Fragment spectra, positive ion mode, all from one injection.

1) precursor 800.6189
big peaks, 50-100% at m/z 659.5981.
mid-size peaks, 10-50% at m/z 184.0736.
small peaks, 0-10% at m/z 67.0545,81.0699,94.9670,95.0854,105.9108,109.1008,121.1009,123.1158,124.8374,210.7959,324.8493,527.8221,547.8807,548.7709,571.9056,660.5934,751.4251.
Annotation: Ion formula C45H87NO8P+; adduct and structure open. Likely class: Glycerophospholipids. (p = 1.00).
Fragment ions: 184.0736 C5H15NO4P+; 659.5981 C43H79O4+ (loss of C2H8NO4P)

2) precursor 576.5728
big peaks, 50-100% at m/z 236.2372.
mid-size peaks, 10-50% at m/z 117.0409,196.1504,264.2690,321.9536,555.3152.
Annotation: ceramide; Cer 38:1;O2; C38H75NO3; [M+H-H2O]+.
Fragment ions: 236.2372 C16H30N+; 264.2690 C18H34N+

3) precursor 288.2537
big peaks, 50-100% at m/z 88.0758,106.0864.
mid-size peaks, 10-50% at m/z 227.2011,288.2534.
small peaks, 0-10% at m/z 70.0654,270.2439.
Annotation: Level 2: Lauryl diethanolamide | C16H33NO3 | [M+H]+ | CCCCCCCCCCCC(=O)N(CCO)CCO Branching and double-bond position are not determined by this spectrum. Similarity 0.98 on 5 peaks.
Fragment ions: 70.0654 C4H8N+; 88.0758 C4H10NO+; 106.0864 C4H12NO2+ (loss of C12H22O); 227.2011 C14H27O2+ (loss of C2H7NO); 270.2439 C16H32NO2+ (loss of H2O); 288.2534 precursor

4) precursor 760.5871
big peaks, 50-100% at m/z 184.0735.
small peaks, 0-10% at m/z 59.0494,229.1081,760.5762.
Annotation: Fragments are those of a phosphatidylcholine. Mass fits PC 34:1, C42H82NO8P, as [M+H]+.
Fragment ions: 184.0735 C5H15NO4P+

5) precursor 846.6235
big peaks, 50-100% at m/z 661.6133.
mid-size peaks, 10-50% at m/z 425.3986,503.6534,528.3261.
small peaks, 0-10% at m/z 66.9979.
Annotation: phosphatidylserine; PS 40:1; C46H88NO10P; [M+H]+.
Fragment ions: 425.3986 C27H53O3+; 661.6133 C43H81O4+ (loss of C3H8NO6P)

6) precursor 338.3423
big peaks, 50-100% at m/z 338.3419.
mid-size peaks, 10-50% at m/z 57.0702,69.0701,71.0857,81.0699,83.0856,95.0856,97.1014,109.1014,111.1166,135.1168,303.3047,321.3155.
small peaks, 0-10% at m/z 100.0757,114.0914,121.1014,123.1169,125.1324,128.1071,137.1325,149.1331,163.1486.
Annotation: FA 22:1 amide, C22H43NO, [M+H]+ (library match).
Fragment ions: 57.0702 C4H9+; 69.0701 C5H9+; 71.0857 C5H11+; 81.0699 C6H9+; 83.0856 C6H11+; 95.0856 C7H11+; 97.1014 C7H13+; 100.0757 C5H10NO+; 109.1014 C8H13+; 111.1166 C8H15+; 114.0914 C6H12NO+; 121.1014 C9H13+; 123.1169 C9H15+; 125.1324 C9H17+; 128.1071 C7H14NO+; 135.1168 C10H15+; 137.1325 C10H17+; 149.1331 C11H17+ (loss of C11H27NO); 163.1486 C12H19+ (loss of C10H25NO); 303.3047 C22H39+ (loss of H2O + NH3); 321.3155 C22H41O+ (loss of NH3); 338.3419 precursor

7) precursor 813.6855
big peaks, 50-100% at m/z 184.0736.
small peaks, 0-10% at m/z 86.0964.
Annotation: C47H94N2O6P+; most likely C47H93N2O6P as [M+H]+. No structure assigned. (p = 1.00).
Fragment ions: 184.0736 C5H15NO4P+

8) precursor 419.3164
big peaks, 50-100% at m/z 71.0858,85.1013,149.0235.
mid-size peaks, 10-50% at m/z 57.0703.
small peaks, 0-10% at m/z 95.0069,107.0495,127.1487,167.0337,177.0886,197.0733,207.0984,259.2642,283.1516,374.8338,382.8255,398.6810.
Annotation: Precursor ion composition C26H43O4+; no structure assigned.
Fragment ions: 57.0703 C4H9+; 71.0858 C5H11+; 85.1013 C6H13+; 107.0495 C7H7O+; 149.0235 C8H5O3+

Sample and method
Species: Homo sapiens
MS platform: Thermo Q Exactive Orbitrap
Sample: extract: butanol-methanol (1:1); material: LNCaP AI cells; method: positive polarity, reversed-phase C18; strain: LNCaP AI; chromatography: Reversed phase; Acquity CSH C18 (100 x 2.1mm, 1.7um)
Study: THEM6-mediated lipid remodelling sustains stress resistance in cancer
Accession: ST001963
